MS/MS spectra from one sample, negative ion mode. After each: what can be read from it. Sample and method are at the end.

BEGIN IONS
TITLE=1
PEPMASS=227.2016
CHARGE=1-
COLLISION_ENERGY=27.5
227.2016 100 C14H27O2- (precursor)
183.1388 9 C11H19O2- loss of C3H8
165.1285 1 C11H17O- loss of C3H10O
139.1125 1 C9H15O- loss of C5H12O
139.0034 1
111.0086 1
99.9257 1
99.0089 1
95.0141 1
92.1145 1
67.0190 1 C4H3O-
65.0033 1
END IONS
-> Likely formula C14H28O2 ([M-H]-, ion C14H27O2-). Likely class: Fatty Acyls. (p = 0.97).

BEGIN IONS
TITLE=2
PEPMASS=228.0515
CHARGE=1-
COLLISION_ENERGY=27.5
228.0514 28 C9H10NO6- (precursor)
184.0615 14 C8H10NO4- loss of CO2
166.0509 56 C8H8NO3- loss of CH2O3
140.0719 7 C7H10NO2- loss of C2O4
138.0560 5 C7H8NO2- loss of C2H2O4
122.0613 100 C7H8NO-
94.0662 22 C6H8N-
92.0506 7 C6H6N-
END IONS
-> Likely formula C9H11NO6 ([M-H]-, ion C9H10NO6-). Likely class: Carboxylic acids and derivatives. (p = 0.99).
Candidates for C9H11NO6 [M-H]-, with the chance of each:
16% 2-aminobicyclo[3.1.0]hexane-2,4,6-tricarboxylic acid, NC1(C(=O)O)CC(C(=O)O)C2C(C(=O)O)C21
5% 5-(L-alanin-3-yl)-2-hydroxy-cis,cis-muconate 6-semialdehyde, NC(CC(C=O)=CC=C(O)C(=O)O)C(=O)O
3% 4-(L-alanin-3-yl)-2-hydroxy-cis,cis-muconate 6-semialdehyde, NC(CC(=CC=O)C=C(O)C(=O)O)C(=O)O
76% something else

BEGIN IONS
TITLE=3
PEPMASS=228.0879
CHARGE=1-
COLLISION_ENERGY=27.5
228.0882 20 C10H14NO5- (precursor)
184.0976 4 C9H14NO3- loss of CO2
132.0304 58 C4H6NO4- loss of C6H8O
115.0038 16 C4H3O4-
114.0198 7 C4H4NO3-
113.0610 10 C6H9O2-
88.0405 100 C3H6NO2-
71.0139 8 C3H3O2-
END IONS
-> Likely formula C10H15NO5 ([M-H]-, ion C10H14NO5-). Likely class: Carboxylic acids and derivatives. (p = 1.00).
Candidates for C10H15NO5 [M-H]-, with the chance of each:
16% CCC=CCC(=O)NC(CC(=O)O)C(=O)O (in silico)
4% CC(C)=CCC(=O)NC(CC(=O)O)C(=O)O (in silico)
80% something else

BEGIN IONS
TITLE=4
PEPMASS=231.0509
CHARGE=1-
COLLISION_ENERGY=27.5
112.9882 23 C4HO4-
103.0038 12 C3H3O4-
99.0452 100 C5H7O2-
87.0088 22 C3H3O3-
59.0138 24 C2H3O2-
END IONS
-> Ion formula C9H11O7-; adduct and structure open. (p = 1.00).

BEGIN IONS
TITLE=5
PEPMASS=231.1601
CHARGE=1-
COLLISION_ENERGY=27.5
231.1600 100 C12H23O4- (precursor)
229.1439 3
213.1494 5 C12H21O3- loss of H2O
185.1540 1
171.1025 5 C9H15O3- loss of C3H8O
155.1437 1 C10H19O- loss of C2H4O3
127.1129 2 C8H15O-
115.0765 4 C6H11O2-
71.0138 4 C3H3O2-
57.0344 2 C3H5O-
END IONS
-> Ion formula C12H23O4-; adduct and structure open. (p = 1.00).

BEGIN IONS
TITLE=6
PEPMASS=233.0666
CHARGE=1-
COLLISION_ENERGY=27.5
233.0665 8 C9H13O7- (precursor)
112.9881 29 C4HO4-
103.0038 19 C3H3O4-
101.0608 100 C5H9O2-
87.0088 22 C3H3O3-
59.0138 24 C2H3O2-
END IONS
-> Likely formula C9H14O7 ([M-H]-, ion C9H13O7-). (p = 0.99).

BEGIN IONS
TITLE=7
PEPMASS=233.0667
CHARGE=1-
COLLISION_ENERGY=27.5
233.0665 6 C9H13O7- (precursor)
112.9882 26 C4HO4-
103.0038 14 C3H3O4-
101.0609 100 C5H9O2-
87.0088 20 C3H3O3-
59.0138 30 C2H3O2-
END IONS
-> Likely formula C9H14O7 ([M-H]-, ion C9H13O7-). (p = 0.99).

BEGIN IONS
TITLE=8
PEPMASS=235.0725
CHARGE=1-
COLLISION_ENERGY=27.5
235.0727 76 C11H11N2O4- (precursor)
217.0620 7 C11H9N2O3- loss of H2O
203.0199 10
190.0508 18 C10H8NO3- loss of CH3NO
173.0724 32 C10H9N2O- loss of CH2O3
171.0565 5 C10H7N2O- loss of CH2O2 + H2O
163.0402 5 C9H7O3- loss of C2H4N2O
159.0301 5
155.0616 6 C10H7N2- loss of CH4O4
149.0609 7 C9H9O2- loss of C2H2N2O2
148.0405 100 C8H6NO2- loss of C3H5NO2
146.0612 31 C9H8NO- loss of C2H3NO3
146.0248 16
144.0456 42 C9H6NO- loss of C2H5NO3
141.0194 18 C6H5O4- loss of C5H6N2
134.0613 12 C8H8NO-
131.0377 31 C8H5NO-•
128.0507 7 C9H6N-
120.0455 15 C7H6NO-
118.0664 6 C8H8N-
115.0401 4 C5H7O3-
113.0246 7 C5H5O3-
101.0246 8 C4H5O3-
97.0295 13 C5H5O2-
92.0506 44 C6H6N-
87.0087 8 C3H3O3-
86.0249 13 C3H4NO2-
85.0297 7 C4H5O2-
80.9652 5
72.9931 6 C2HO3-
72.0091 8 C2H2NO2-
71.0138 15 C3H3O2-
59.0138 13 C2H3O2-
END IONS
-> Likely formula C11H12N2O4 ([M-H]-, ion C11H11N2O4-). (p = 0.98).

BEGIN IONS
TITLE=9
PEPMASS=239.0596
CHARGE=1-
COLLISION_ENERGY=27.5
224.0290 7
223.0283 100 C7H11O6S- loss of CH4
149.0096 6 C4H5O6- loss of C4H10S
91.0221 10 C3H7OS-
74.9907 13 C2H3OS-
END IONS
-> Formula only (level 4): C8H16O6S, [M-H]-.

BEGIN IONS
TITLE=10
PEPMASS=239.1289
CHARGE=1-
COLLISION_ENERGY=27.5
239.1288 6 C13H19O4- (precursor)
195.1390 100 C12H19O2- loss of CO2
179.1076 4 C11H15O2- loss of C2H4O2
167.1440 10 C11H19O- loss of C2O3
154.0636 29 C8H10O3-•
139.0400 14 C7H7O3-
111.0814 5 C7H11O-
109.0660 5 C7H9O-
101.0610 7 C5H9O2-
END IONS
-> Likely formula C13H20O4 ([M-H]-, ion C13H19O4-). (p = 0.99).
Candidates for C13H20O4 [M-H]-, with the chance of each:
7% CC(C)CC(=O)C1=C(O)C(CC(C)C)OC1=O
7% CC(C)(C)C(=O)C1(O)OC(=O)C=C1C(C)(C)C (in silico)
86% something else

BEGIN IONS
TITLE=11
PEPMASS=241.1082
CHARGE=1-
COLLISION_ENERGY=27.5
241.1080 71 C12H17O5- (precursor)
197.1183 100 C11H17O3- loss of CO2
179.1077 6 C11H15O2- loss of CH2O3
71.0501 4 C4H7O-
END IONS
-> Likely formula C12H18O5 ([M-H]-, ion C12H17O5-). (p = 1.00).

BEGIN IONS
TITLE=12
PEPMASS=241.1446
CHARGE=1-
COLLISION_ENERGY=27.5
241.1450 6 C13H21O4- (precursor)
209.1183 4 C12H17O3- loss of CH4O
197.1548 22
166.1315 5
165.1285 100 C11H17O- loss of C2H4O3
111.0815 11 C7H11O-
97.0659 10 C6H9O-
61.9883 10
END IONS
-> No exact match. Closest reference: 9-methoxycarbonyldec-9-enoic acid, C=C(CCCCCCCC(=O)O)C(=O)OC ([M-H]- 227.1289), shifted by +14.0157 (+CH2). That gives C13H22O4 ([M-H]-). Treat the relationship as a lead only.

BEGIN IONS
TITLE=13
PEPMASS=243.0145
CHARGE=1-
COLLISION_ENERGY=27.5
111.0088 100 C5H3O3-
87.0088 11 C3H3O3-
67.0189 42 C4H3O-
END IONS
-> Likely formula C9H8O8 ([M-H]-, ion C9H7O8-). (p = 0.93).
Candidates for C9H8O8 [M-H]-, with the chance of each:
21% O=C(OC(C(=O)O)C(O)C(=O)O)c1ccco1 (in silico)
79% something else

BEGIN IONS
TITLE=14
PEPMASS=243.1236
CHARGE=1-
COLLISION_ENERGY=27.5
243.1236 37 C12H19O5- (precursor)
225.1132 6 C12H17O4- loss of H2O
200.1369 4
199.1339 100 C11H19O3- loss of CO2
197.1179 5 C11H17O3- loss of CH2O2
181.1235 12 C11H17O2- loss of CH2O3
143.0716 5 C7H11O3-
125.0971 6 C8H13O-
85.0659 8 C5H9O-
71.0502 6 C4H7O-
END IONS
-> Likely formula C12H20O5 ([M-H]-, ion C12H19O5-). (p = 0.99).

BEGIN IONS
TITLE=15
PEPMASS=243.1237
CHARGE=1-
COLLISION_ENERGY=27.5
243.1235 57 C12H19O5- (precursor)
225.1131 8 C12H17O4- loss of H2O
199.1341 10 C11H19O3- loss of CO2
183.1026 15 C10H15O3- loss of C2H4O2
181.1234 30 C11H17O2- loss of CH2O3
139.1129 19 C9H15O-
59.0138 100 C2H3O2-
END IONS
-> Ion formula C12H19O5-; adduct and structure open. (p = 1.00).

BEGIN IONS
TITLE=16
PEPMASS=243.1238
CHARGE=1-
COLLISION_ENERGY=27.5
243.1237 100 C12H19O5- (precursor)
226.1167 3
225.1132 64 C12H17O4- loss of H2O
207.1026 29 C12H15O3- loss of 2 H2O
199.1339 20 C11H19O3- loss of CO2
181.1235 17 C11H17O2- loss of CH2O3
163.1131 6 C11H15O- loss of CH4O4
125.0972 4 C8H13O-
99.0088 14 C4H3O3- (piece *C(=O)CCC(=O)O)
97.0295 3 C5H5O2-
END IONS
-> 4-Oxododecanedioic acid, C12H20O5, [M-H]-, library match (level 2). SMILES O=C(O)CCCCCCCC(=O)CCC(=O)O.

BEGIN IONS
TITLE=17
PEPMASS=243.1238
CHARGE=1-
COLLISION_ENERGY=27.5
243.1237 100 C12H19O5- (precursor)
226.1174 4
225.1132 97 C12H17O4- loss of H2O
207.1026 53 C12H15O3- loss of 2 H2O
199.1339 23 C11H19O3- loss of CO2
181.1233 30 C11H17O2- loss of CH2O3
163.1127 12 C11H15O- loss of CH4O4
125.0972 9 C8H13O-
99.0088 26 C4H3O3- (piece *C(=O)CCC(=O)O)
97.0295 8 C5H5O2-
71.0503 5 C4H7O-
END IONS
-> C12H20O5, seen as [M-H]-. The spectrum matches 4-Oxododecanedioic acid, O=C(O)CCCCCCCC(=O)CCC(=O)O (MSI level 2).

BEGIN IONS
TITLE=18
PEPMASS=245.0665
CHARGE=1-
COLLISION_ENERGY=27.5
245.0658 5 C10H13O7- (precursor)
149.0092 100 C4H5O6- loss of C6H8O
130.9987 5 C4H3O5-
113.0609 91 C6H9O2-
112.9881 42 C4HO4-
103.0038 32 C3H3O4-
87.0088 51 C3H3O3-
72.9930 16 C2HO3-
59.0138 51 C2H3O2-
END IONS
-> Likely formula C10H14O7 ([M-H]-, ion C10H13O7-). (p = 0.99).
Candidates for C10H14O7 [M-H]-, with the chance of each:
11% CCCC=CC(=O)OC(C(=O)O)C(O)C(=O)O (in silico)
89% something else

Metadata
Species named by the depositors: Tamarindus indica
Mass spectrometer: Q Exactive
Study: Reference metabolome of Tamarindus indica, several tissues, redundant spectra removed
